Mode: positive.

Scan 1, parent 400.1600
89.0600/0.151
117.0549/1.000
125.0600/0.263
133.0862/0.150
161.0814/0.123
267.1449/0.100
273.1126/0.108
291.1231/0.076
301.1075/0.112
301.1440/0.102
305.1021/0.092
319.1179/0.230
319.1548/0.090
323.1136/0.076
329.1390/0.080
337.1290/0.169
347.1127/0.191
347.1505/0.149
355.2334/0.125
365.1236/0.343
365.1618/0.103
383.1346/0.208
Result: Likely formula C18H22O9 ([M+NH4]+, ion C18H26NO9+). Estimated probability 0.94. RT 4.1 min.
Peaks:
- m/z 383.1346 C18H23O9+ loss of NH3
- m/z 365.1236 C18H21O8+ loss of H2O + NH3
- m/z 347.1127 C18H19O7+ loss of 2 H2O + NH3
- m/z 337.1290 C17H21O7+ loss of CH5NO2
- m/z 323.1136 C16H19O7+ loss of C2H7NO2
- m/z 319.1179 C17H19O6+ loss of CH7NO3
- m/z 305.1021 C16H17O6+ loss of C2H9NO3
- m/z 301.1075 C17H17O5+ loss of CH9NO4
- m/z 291.1231 C16H19O5+
- m/z 273.1126 C16H17O4+
- m/z 161.0814 C7H13O4+
- m/z 133.0862 C6H13O3+
- m/z 125.0600 C7H9O2+
- m/z 117.0549 C5H9O3+
- m/z 89.0600 C4H9O2+

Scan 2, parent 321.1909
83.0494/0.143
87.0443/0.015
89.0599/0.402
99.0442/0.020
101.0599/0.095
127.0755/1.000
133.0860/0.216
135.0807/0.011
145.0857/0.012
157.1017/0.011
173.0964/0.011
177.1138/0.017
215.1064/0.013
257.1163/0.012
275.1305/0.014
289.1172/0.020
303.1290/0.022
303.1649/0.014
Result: Ion formula probably C15H29O7+. Estimated probability 0.68. RT 4.4 min.
Peaks:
- m/z 133.0860 C6H13O3+
- m/z 127.0755 C7H11O2+
- m/z 101.0599 C5H9O2+
- m/z 89.0599 C4H9O2+
- m/z 83.0494 C5H7O+

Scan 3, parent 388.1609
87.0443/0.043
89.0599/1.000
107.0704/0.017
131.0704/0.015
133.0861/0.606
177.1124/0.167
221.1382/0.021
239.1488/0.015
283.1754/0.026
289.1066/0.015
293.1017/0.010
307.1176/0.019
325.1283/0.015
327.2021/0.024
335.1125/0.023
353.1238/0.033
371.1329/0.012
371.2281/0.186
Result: Likely formula C17H22O9 ([M+NH4]+, ion C17H26NO9+). Estimated probability 0.87. RT 3.5 min.
Peaks:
- m/z 177.1124 C8H17O4+
- m/z 133.0861 C6H13O3+
- m/z 89.0599 C4H9O2+
- m/z 87.0443 C4H7O2+

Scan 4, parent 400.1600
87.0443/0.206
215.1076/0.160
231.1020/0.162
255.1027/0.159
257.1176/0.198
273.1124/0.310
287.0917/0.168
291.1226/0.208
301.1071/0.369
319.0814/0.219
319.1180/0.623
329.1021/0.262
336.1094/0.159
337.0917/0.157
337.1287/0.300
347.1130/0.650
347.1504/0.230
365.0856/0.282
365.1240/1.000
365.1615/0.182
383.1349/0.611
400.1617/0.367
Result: Likely formula C18H22O9 ([M+NH4]+, ion C18H26NO9+). Estimated probability 0.94. RT 3.2 min.
Peaks:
- m/z 400.1617 precursor
- m/z 383.1349 C18H23O9+ loss of NH3
- m/z 365.1240 C18H21O8+ loss of H2O + NH3
- m/z 347.1130 C18H19O7+ loss of 2 H2O + NH3
- m/z 337.1287 C17H21O7+ loss of CH5NO2
- m/z 337.0917 C16H17O8+ loss of C2H9NO
- m/z 329.1021 C18H17O6+ loss of H9NO3
- m/z 319.1180 C17H19O6+ loss of CH7NO3
- m/z 319.0814 C16H15O7+ loss of C2H11NO2
- m/z 301.1071 C17H17O5+ loss of CH9NO4
- m/z 291.1226 C16H19O5+
- m/z 287.0917 C16H15O5+
- m/z 273.1124 C16H17O4+
- m/z 257.1176 C16H17O3+
- m/z 255.1027 C16H15O3+
- m/z 231.1020 C14H15O3+
- m/z 215.1076 C14H15O2+
- m/z 87.0443 C4H7O2+

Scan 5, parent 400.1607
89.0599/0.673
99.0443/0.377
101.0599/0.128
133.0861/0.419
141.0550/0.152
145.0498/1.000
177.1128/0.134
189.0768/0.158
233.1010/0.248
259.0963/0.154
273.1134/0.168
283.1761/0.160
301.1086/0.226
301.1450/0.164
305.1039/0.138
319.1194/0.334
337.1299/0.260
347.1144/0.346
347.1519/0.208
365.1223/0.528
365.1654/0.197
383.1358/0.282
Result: Likely formula C18H22O9 ([M+NH4]+, ion C18H26NO9+). Estimated probability 0.93. RT 4.0 min.
Peaks:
- m/z 273.1134 C16H17O4+
- m/z 259.0963 C15H15O4+
- m/z 189.0768 C8H13O5+
- m/z 177.1128 C8H17O4+
- m/z 145.0498 C6H9O4+
- m/z 141.0550 C7H9O3+
- m/z 133.0861 C6H13O3+
- m/z 101.0599 C5H9O2+
- m/z 99.0443 C5H7O2+
- m/z 89.0599 C4H9O2+

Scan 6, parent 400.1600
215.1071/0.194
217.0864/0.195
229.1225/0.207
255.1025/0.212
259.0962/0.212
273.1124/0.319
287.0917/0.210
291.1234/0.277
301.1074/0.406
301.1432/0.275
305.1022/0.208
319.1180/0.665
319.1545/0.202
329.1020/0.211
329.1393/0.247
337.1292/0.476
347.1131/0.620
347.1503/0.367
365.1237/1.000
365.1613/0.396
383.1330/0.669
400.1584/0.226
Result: Likely formula C18H22O9 ([M+NH4]+, ion C18H26NO9+). Estimated probability 0.97. RT 3.9 min.
Peaks:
- m/z 400.1584 precursor
- m/z 365.1237 C18H21O8+ loss of H2O + NH3
- m/z 347.1131 C18H19O7+ loss of 2 H2O + NH3
- m/z 337.1292 C17H21O7+ loss of CH5NO2
- m/z 329.1020 C18H17O6+ loss of H9NO3
- m/z 319.1180 C17H19O6+ loss of CH7NO3
- m/z 305.1022 C16H17O6+ loss of C2H9NO3
- m/z 301.1074 C17H17O5+ loss of CH9NO4
- m/z 291.1234 C16H19O5+
- m/z 287.0917 C16H15O5+
- m/z 273.1124 C16H17O4+
- m/z 259.0962 C15H15O4+
- m/z 255.1025 C16H15O3+
- m/z 229.1225 C15H17O2+
- m/z 217.0864 C13H13O3+
- m/z 215.1071 C14H15O2+

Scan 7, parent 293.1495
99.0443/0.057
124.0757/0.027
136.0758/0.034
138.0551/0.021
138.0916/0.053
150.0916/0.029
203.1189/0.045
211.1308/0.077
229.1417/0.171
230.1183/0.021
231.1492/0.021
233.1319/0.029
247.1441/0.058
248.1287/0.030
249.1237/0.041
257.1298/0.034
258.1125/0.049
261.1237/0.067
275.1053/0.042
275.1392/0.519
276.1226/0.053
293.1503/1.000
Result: The ion is C15H21N2O4+. Estimated probability 1.00. RT 3.4 min.
Peaks:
- m/z 293.1503 precursor
- m/z 276.1226 C15H18NO4+ loss of NH3
- m/z 275.1392 C15H19N2O3+ loss of H2O
- m/z 261.1237 C14H17N2O3+ loss of CH4O
- m/z 258.1125 C15H16NO3+ loss of H2O + NH3
- m/z 257.1298 C15H17N2O2+ loss of 2 H2O
- m/z 249.1237 C13H17N2O3+ loss of C2H4O
- m/z 248.1287 C14H18NO3+ loss of CH3NO
- m/z 247.1441 C14H19N2O2+ loss of CH2O2
- m/z 231.1492 C14H19N2O+ loss of CH2O3
- m/z 230.1183 C14H16NO2+ loss of CH5NO2
- m/z 203.1189 C12H15N2O+ loss of C3H6O3
- m/z 150.0916 C9H12NO+
- m/z 138.0916 C8H12NO+
- m/z 138.0551 C7H8NO2+
- m/z 136.0758 C8H10NO+
- m/z 124.0757 C7H10NO+
- m/z 99.0443 C5H7O2+

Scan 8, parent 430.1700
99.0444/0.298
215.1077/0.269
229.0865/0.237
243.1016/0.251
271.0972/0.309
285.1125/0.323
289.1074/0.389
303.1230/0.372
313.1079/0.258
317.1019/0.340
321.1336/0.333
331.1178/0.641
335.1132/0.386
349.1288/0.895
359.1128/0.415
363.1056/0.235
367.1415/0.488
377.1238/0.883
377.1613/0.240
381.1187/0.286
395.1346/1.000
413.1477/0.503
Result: Likely formula C19H24O10 ([M+NH4]+, ion C19H28NO10+). Estimated probability 0.96. RT 3.8 min.
Peaks:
- m/z 395.1346 C19H23O9+ loss of H2O + NH3
- m/z 381.1187 C18H21O9+ loss of CH7NO
- m/z 377.1238 C19H21O8+ loss of 2 H2O + NH3
- m/z 359.1128 C19H19O7+ loss of H9NO3
- m/z 349.1288 C18H21O7+ loss of CH7NO3
- m/z 335.1132 C17H19O7+ loss of C2H9NO3
- m/z 331.1178 C18H19O6+ loss of CH9NO4
- m/z 321.1336 C17H21O6+
- m/z 317.1019 C17H17O6+
- m/z 313.1079 C18H17O5+
- m/z 303.1230 C17H19O5+
- m/z 289.1074 C16H17O5+
- m/z 285.1125 C17H17O4+
- m/z 271.0972 C16H15O4+
- m/z 229.0865 C14H13O3+
- m/z 215.1077 C14H15O2+
- m/z 99.0444 C5H7O2+

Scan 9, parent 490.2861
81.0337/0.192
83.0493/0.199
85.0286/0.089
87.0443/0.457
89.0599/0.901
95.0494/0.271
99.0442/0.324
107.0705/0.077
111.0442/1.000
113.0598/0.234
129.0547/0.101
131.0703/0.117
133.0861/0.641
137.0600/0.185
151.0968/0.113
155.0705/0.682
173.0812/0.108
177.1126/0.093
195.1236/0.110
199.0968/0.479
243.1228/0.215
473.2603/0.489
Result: Likely formula C20H40O12 ([M+NH4]+, ion C20H44NO12+). Likely class: Organooxygen compounds. Estimated probability 0.97. RT 3.2 min.
Peaks:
- m/z 473.2603 C20H41O12+ loss of NH3
- m/z 243.1228 C12H19O5+
- m/z 199.0968 C10H15O4+
- m/z 195.1236 C8H19O5+
- m/z 177.1126 C8H17O4+
- m/z 173.0812 C8H13O4+
- m/z 155.0705 C8H11O3+
- m/z 151.0968 C6H15O4+
- m/z 137.0600 C8H9O2+
- m/z 133.0861 C6H13O3+
- m/z 131.0703 C6H11O3+
- m/z 129.0547 C6H9O3+
- m/z 113.0598 C6H9O2+
- m/z 111.0442 C6H7O2+
- m/z 107.0705 C4H11O3+
- m/z 99.0442 C5H7O2+
- m/z 95.0494 C6H7O+
- m/z 89.0599 C4H9O2+
- m/z 87.0443 C4H7O2+
- m/z 85.0286 C4H5O2+
- m/z 83.0493 C5H7O+
- m/z 81.0337 C5H5O+

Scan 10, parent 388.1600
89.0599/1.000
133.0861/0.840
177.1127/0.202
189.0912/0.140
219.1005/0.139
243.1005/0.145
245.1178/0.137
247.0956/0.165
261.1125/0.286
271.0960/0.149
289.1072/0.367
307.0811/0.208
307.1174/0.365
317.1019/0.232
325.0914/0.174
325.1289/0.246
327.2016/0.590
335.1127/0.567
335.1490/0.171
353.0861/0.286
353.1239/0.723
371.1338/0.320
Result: Likely formula C17H22O9 ([M+NH4]+, ion C17H26NO9+). Estimated probability 0.97. RT 3.3 min.
Peaks:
- m/z 371.1338 C17H23O9+ loss of NH3
- m/z 353.1239 C17H21O8+ loss of H2O + NH3
- m/z 335.1127 C17H19O7+ loss of 2 H2O + NH3
- m/z 325.1289 C16H21O7+ loss of CH5NO2
- m/z 325.0914 C15H17O8+ loss of C2H9NO
- m/z 317.1019 C17H17O6+ loss of H9NO3
- m/z 307.1174 C16H19O6+ loss of CH7NO3
- m/z 307.0811 C15H15O7+ loss of C2H11NO2
- m/z 289.1072 C16H17O5+ loss of CH9NO4
- m/z 271.0960 C16H15O4+
- m/z 261.1125 C15H17O4+
- m/z 245.1178 C15H17O3+
- m/z 189.0912 C12H13O2+
- m/z 177.1127 C8H17O4+
- m/z 133.0861 C6H13O3+
- m/z 89.0599 C4H9O2+

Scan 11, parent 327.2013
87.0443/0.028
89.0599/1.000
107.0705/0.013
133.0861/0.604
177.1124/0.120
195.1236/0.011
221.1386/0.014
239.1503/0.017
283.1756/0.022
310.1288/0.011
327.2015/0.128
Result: The ion is C14H31O8+. Likely class: Organooxygen compounds. Estimated probability 1.00. RT 3.3 min.
Peaks:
- m/z 327.2015 precursor
- m/z 177.1124 C8H17O4+
- m/z 133.0861 C6H13O3+
- m/z 89.0599 C4H9O2+

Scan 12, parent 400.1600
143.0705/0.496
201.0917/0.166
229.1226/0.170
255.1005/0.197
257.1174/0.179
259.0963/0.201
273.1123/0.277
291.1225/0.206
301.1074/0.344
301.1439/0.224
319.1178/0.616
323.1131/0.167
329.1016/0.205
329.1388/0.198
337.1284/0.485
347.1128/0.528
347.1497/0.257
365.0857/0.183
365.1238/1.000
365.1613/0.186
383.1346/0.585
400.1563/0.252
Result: Likely formula C18H22O9 ([M+NH4]+, ion C18H26NO9+). Estimated probability 0.95. RT 3.5 min.
Peaks:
- m/z 400.1563 precursor
- m/z 383.1346 C18H23O9+ loss of NH3
- m/z 365.1238 C18H21O8+ loss of H2O + NH3
- m/z 347.1128 C18H19O7+ loss of 2 H2O + NH3
- m/z 337.1284 C17H21O7+ loss of CH5NO2
- m/z 329.1016 C18H17O6+ loss of H9NO3
- m/z 323.1131 C16H19O7+ loss of C2H7NO2
- m/z 319.1178 C17H19O6+ loss of CH7NO3
- m/z 301.1074 C17H17O5+ loss of CH9NO4
- m/z 291.1225 C16H19O5+
- m/z 273.1123 C16H17O4+
- m/z 259.0963 C15H15O4+
- m/z 257.1174 C16H17O3+
- m/z 229.1226 C15H17O2+
- m/z 201.0917 C13H13O2+
- m/z 143.0705 C7H11O3+

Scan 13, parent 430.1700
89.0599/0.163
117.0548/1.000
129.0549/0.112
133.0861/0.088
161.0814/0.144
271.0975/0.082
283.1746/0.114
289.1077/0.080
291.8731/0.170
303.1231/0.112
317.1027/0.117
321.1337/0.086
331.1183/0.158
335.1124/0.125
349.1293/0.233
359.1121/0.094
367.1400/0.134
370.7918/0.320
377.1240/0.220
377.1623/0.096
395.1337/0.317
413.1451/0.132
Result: Likely formula C19H24O10 ([M+NH4]+, ion C19H28NO10+). Estimated probability 0.95. RT 4.2 min.
Peaks:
- m/z 413.1451 C19H25O10+ loss of NH3
- m/z 395.1337 C19H23O9+ loss of H2O + NH3
- m/z 377.1240 C19H21O8+ loss of 2 H2O + NH3
- m/z 367.1400 C18H23O8+ loss of CH5NO2
- m/z 359.1121 C19H19O7+ loss of H9NO3
- m/z 349.1293 C18H21O7+ loss of CH7NO3
- m/z 335.1124 C17H19O7+ loss of C2H9NO3
- m/z 331.1183 C18H19O6+ loss of CH9NO4
- m/z 321.1337 C17H21O6+
- m/z 317.1027 C17H17O6+
- m/z 303.1231 C17H19O5+
- m/z 289.1077 C16H17O5+
- m/z 271.0975 C16H15O4+
- m/z 161.0814 C7H13O4+
- m/z 133.0861 C6H13O3+
- m/z 129.0549 C6H9O3+
- m/z 117.0548 C5H9O3+
- m/z 89.0599 C4H9O2+

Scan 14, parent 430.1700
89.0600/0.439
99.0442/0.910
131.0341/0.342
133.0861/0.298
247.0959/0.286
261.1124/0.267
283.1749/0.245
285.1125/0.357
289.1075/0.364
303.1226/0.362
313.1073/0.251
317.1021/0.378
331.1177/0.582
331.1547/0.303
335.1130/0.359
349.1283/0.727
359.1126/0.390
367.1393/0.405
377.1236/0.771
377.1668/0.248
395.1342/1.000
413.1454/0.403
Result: Likely formula C19H24O10 ([M+NH4]+, ion C19H28NO10+). Estimated probability 0.93. RT 3.9 min.
Peaks:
- m/z 413.1454 C19H25O10+ loss of NH3
- m/z 395.1342 C19H23O9+ loss of H2O + NH3
- m/z 377.1236 C19H21O8+ loss of 2 H2O + NH3
- m/z 367.1393 C18H23O8+ loss of CH5NO2
- m/z 359.1126 C19H19O7+ loss of H9NO3
- m/z 349.1283 C18H21O7+ loss of CH7NO3
- m/z 335.1130 C17H19O7+ loss of C2H9NO3
- m/z 331.1177 C18H19O6+ loss of CH9NO4
- m/z 317.1021 C17H17O6+
- m/z 313.1073 C18H17O5+
- m/z 303.1226 C17H19O5+
- m/z 289.1075 C16H17O5+
- m/z 285.1125 C17H17O4+
- m/z 261.1124 C15H17O4+
- m/z 247.0959 C14H15O4+
- m/z 133.0861 C6H13O3+
- m/z 131.0341 C5H7O4+
- m/z 99.0442 C5H7O2+
- m/z 89.0600 C4H9O2+

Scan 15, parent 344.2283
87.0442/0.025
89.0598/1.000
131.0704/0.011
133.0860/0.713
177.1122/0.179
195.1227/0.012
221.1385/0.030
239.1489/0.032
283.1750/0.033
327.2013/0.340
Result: C14H30O8, seen as [M+NH4]+; assigned to heptaethylene glycol, OCCOCCOCCOCCOCCOCCOCCO. Likely class: Organooxygen compounds. Estimated probability 0.96. RT 3.2 min.
Chance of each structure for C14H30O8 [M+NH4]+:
- heptaethylene glycol, OCCOCCOCCOCCOCCOCCOCCO (0.96)
- something else (0.04)
Peaks:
- m/z 327.2013 C14H31O8+ loss of NH3
- m/z 177.1122 C8H17O4+ from *CCOCCOCCOCCO
- m/z 133.0860 C6H13O3+ from *CCOCCOCCO
- m/z 89.0598 C4H9O2+ from *CCOCCO

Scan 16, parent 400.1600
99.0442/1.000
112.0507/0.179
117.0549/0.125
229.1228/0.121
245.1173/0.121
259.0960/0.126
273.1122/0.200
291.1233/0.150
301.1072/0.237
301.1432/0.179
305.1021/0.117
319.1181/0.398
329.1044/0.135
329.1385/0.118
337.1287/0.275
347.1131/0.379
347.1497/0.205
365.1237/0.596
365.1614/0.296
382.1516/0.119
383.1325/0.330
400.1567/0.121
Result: Likely formula C18H22O9 ([M+NH4]+, ion C18H26NO9+). Estimated probability 0.95. RT 3.7 min.
Peaks:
- m/z 400.1567 precursor
- m/z 365.1237 C18H21O8+ loss of H2O + NH3
- m/z 347.1131 C18H19O7+ loss of 2 H2O + NH3
- m/z 337.1287 C17H21O7+ loss of CH5NO2
- m/z 319.1181 C17H19O6+ loss of CH7NO3
- m/z 305.1021 C16H17O6+ loss of C2H9NO3
- m/z 301.1072 C17H17O5+ loss of CH9NO4
- m/z 291.1233 C16H19O5+
- m/z 273.1122 C16H17O4+
- m/z 259.0960 C15H15O4+
- m/z 245.1173 C15H17O3+
- m/z 229.1228 C15H17O2+
- m/z 117.0549 C5H9O3+
- m/z 99.0442 C5H7O2+

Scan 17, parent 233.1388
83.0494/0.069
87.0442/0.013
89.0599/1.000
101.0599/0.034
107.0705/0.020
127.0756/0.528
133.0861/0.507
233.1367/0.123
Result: The ion is C11H21O5+. Estimated probability 0.99. RT 3.7 min.
Peaks:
- m/z 233.1367 precursor
- m/z 133.0861 C6H13O3+
- m/z 127.0756 C7H11O2+
- m/z 89.0599 C4H9O2+
- m/z 83.0494 C5H7O+

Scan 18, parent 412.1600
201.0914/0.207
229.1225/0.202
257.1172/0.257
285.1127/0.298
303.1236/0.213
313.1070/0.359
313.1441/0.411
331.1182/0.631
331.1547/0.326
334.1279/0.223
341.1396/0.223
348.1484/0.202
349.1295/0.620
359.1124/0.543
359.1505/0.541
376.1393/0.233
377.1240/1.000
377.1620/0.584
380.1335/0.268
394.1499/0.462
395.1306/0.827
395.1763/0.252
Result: The ion is C19H26NO9+. Estimated probability 0.99. RT 4.1 min.
Peaks:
- m/z 394.1499 C19H24NO8+ loss of H2O
- m/z 380.1335 C18H22NO8+ loss of CH4O
- m/z 377.1240 C19H21O8+ loss of H2O + NH3
- m/z 376.1393 C19H22NO7+ loss of 2 H2O
- m/z 359.1124 C19H19O7+ loss of 2 H2O + NH3
- m/z 349.1295 C18H21O7+ loss of CH5NO2
- m/z 334.1279 C17H20NO6+ loss of C2H6O3
- m/z 331.1182 C18H19O6+ loss of CH7NO3
- m/z 313.1070 C18H17O5+ loss of CH9NO4
- m/z 303.1236 C17H19O5+
- m/z 285.1127 C17H17O4+
- m/z 257.1172 C16H17O3+
- m/z 229.1225 C15H17O2+
- m/z 201.0914 C13H13O2+

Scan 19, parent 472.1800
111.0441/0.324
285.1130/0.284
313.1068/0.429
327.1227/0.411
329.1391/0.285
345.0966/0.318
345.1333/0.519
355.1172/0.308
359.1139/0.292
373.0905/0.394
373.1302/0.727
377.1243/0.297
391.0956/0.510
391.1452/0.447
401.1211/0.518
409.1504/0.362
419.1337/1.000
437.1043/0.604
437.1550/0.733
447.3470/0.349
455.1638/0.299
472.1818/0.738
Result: Likely formula C21H26O11 ([M+NH4]+, ion C21H30NO11+). Estimated probability 0.93. RT 3.5 min.
Peaks:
- m/z 472.1818 precursor
- m/z 419.1337 C21H23O9+ loss of 2 H2O + NH3
- m/z 409.1504 C20H25O9+ loss of CH5NO2
- m/z 377.1243 C19H21O8+ loss of C2H9NO3
- m/z 359.1139 C19H19O7+
- m/z 355.1172 C20H19O6+
- m/z 345.1333 C19H21O6+
- m/z 345.0966 C18H17O7+
- m/z 329.1391 C19H21O5+
- m/z 327.1227 C19H19O5+
- m/z 313.1068 C18H17O5+
- m/z 111.0441 C6H7O2+

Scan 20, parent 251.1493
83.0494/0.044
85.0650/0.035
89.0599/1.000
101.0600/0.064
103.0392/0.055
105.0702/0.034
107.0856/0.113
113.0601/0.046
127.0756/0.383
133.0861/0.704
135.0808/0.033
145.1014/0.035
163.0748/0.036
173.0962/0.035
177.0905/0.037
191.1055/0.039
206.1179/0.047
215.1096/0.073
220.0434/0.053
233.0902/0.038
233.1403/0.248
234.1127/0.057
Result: Likely formula C11H22O6 ([M+H]+, ion C11H23O6+). Estimated probability 0.99. RT 3.8 min.
Peaks:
- m/z 133.0861 C6H13O3+
- m/z 127.0756 C7H11O2+
- m/z 113.0601 C6H9O2+
- m/z 107.0856 C8H11+
- m/z 103.0392 C4H7O3+
- m/z 101.0600 C5H9O2+
- m/z 89.0599 C4H9O2+
- m/z 83.0494 C5H7O+

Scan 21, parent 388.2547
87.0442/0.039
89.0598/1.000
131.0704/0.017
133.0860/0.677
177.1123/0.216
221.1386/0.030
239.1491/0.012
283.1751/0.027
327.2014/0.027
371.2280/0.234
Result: C16H34O9, seen as [M+NH4]+; assigned to Octaethylene glycol, OCCOCCOCCOCCOCCOCCOCCOCCO. Likely class: Organooxygen compounds. Estimated probability 0.91. RT 3.6 min.
Chance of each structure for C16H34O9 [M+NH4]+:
- Octaethylene glycol, OCCOCCOCCOCCOCCOCCOCCOCCO (0.91)
- something else (0.09)
Peaks:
- m/z 371.2280 C16H35O9+ loss of NH3
- m/z 177.1123 C8H17O4+ from *CCOCCOCCOCCO
- m/z 133.0860 C6H13O3+ from *CCOCCOCCO
- m/z 89.0598 C4H9O2+ from *CCOCCO

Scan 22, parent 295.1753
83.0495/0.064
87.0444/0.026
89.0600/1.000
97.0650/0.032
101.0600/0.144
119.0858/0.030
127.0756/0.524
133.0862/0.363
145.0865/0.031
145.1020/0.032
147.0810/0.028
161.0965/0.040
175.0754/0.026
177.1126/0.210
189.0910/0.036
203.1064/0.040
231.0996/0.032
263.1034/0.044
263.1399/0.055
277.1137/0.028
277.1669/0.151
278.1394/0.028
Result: Likely formula C13H26O7 ([M+H]+, ion C13H27O7+). Estimated probability 0.88. RT 4.1 min.
Peaks:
- m/z 177.1126 C8H17O4+
- m/z 161.0965 C11H13O+
- m/z 133.0862 C6H13O3+
- m/z 127.0756 C7H11O2+
- m/z 101.0600 C5H9O2+
- m/z 89.0600 C4H9O2+
- m/z 83.0495 C5H7O+

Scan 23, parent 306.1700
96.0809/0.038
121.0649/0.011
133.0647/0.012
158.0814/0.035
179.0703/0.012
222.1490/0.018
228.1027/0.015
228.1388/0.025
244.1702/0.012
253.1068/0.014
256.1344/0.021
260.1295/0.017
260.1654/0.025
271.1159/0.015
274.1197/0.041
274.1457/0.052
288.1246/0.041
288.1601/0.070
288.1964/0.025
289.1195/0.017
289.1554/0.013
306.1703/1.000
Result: The ion is C17H24NO4+. Estimated probability 1.00. RT 3.4 min.
Peaks:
- m/z 306.1703 precursor
- m/z 288.1601 C17H22NO3+ loss of H2O
- m/z 274.1197 C16H18O4+•
- m/z 260.1654 C16H22NO2+ loss of CH2O2
- m/z 260.1295 C15H18NO3+ loss of C2H6O
- m/z 256.1344 C16H18NO2+ loss of CH6O2
- m/z 244.1702 C16H22NO+ loss of CH2O3
- m/z 228.1388 C15H18NO+ loss of C2H6O3
- m/z 228.1027 C14H14NO2+ loss of C3H10O2
- m/z 222.1490 C13H20NO2+ loss of C4H4O2
- m/z 179.0703 C10H11O3+
- m/z 158.0814 C7H12NO3+
- m/z 133.0647 C9H9O+
- m/z 121.0649 C8H9O+
- m/z 96.0809 C6H10N+

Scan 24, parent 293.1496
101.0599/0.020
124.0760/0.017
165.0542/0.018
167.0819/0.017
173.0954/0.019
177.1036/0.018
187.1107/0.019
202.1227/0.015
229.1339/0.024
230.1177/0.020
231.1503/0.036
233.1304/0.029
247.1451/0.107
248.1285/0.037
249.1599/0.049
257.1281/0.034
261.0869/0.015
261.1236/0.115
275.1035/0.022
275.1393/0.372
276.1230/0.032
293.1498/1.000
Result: The ion is C15H21N2O4+. Estimated probability 1.00. RT 3.5 min.
Peaks:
- m/z 293.1498 precursor
- m/z 276.1230 C15H18NO4+ loss of NH3
- m/z 275.1393 C15H19N2O3+ loss of H2O
- m/z 261.1236 C14H17N2O3+ loss of CH4O
- m/z 257.1281 C15H17N2O2+ loss of 2 H2O
- m/z 249.1599 C14H21N2O2+ loss of CO2
- m/z 248.1285 C14H18NO3+ loss of CH3NO
- m/z 247.1451 C14H19N2O2+ loss of CH2O2
- m/z 231.1503 C14H19N2O+ loss of CH2O3
- m/z 230.1177 C14H16NO2+ loss of CH5NO2
- m/z 229.1339 C14H17N2O+ loss of CH2O2 + H2O
- m/z 202.1227 C13H16NO+ loss of C2H5NO3
- m/z 173.0954 C12H13O+
- m/z 167.0819 C8H11N2O2+
- m/z 165.0542 C9H9O3+
- m/z 124.0760 C7H10NO+
- m/z 101.0599 C5H9O2+

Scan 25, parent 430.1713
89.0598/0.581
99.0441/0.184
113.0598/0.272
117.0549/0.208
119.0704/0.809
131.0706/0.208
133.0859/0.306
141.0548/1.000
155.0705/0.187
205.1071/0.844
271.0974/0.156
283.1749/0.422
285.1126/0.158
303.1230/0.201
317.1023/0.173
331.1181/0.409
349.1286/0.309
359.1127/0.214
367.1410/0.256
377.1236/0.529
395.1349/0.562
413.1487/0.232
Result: Ion formula probably C19H28NO10+. Estimated probability 0.76. RT 3.5 min.
Peaks:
- m/z 395.1349 C19H23O9+ loss of H2O + NH3
- m/z 377.1236 C19H21O8+ loss of 2 H2O + NH3
- m/z 359.1127 C19H19O7+ loss of H9NO3
- m/z 349.1286 C18H21O7+ loss of CH7NO3
- m/z 331.1181 C18H19O6+ loss of CH9NO4
- m/z 317.1023 C17H17O6+
- m/z 303.1230 C17H19O5+
- m/z 285.1126 C17H17O4+
- m/z 271.0974 C16H15O4+
- m/z 205.1071 C9H17O5+
- m/z 155.0705 C8H11O3+
- m/z 141.0548 C7H9O3+
- m/z 133.0859 C6H13O3+
- m/z 131.0706 C6H11O3+
- m/z 119.0704 C5H11O3+
- m/z 117.0549 C5H9O3+
- m/z 113.0598 C6H9O2+
- m/z 99.0441 C5H7O2+
- m/z 89.0598 C4H9O2+

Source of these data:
Source given for the study: environmental samples
MS platform: Q Exactive
Setting: coral reef, Moorea
Material: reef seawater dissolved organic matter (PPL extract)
Extract: solid-phase extraction (PPL)
Study: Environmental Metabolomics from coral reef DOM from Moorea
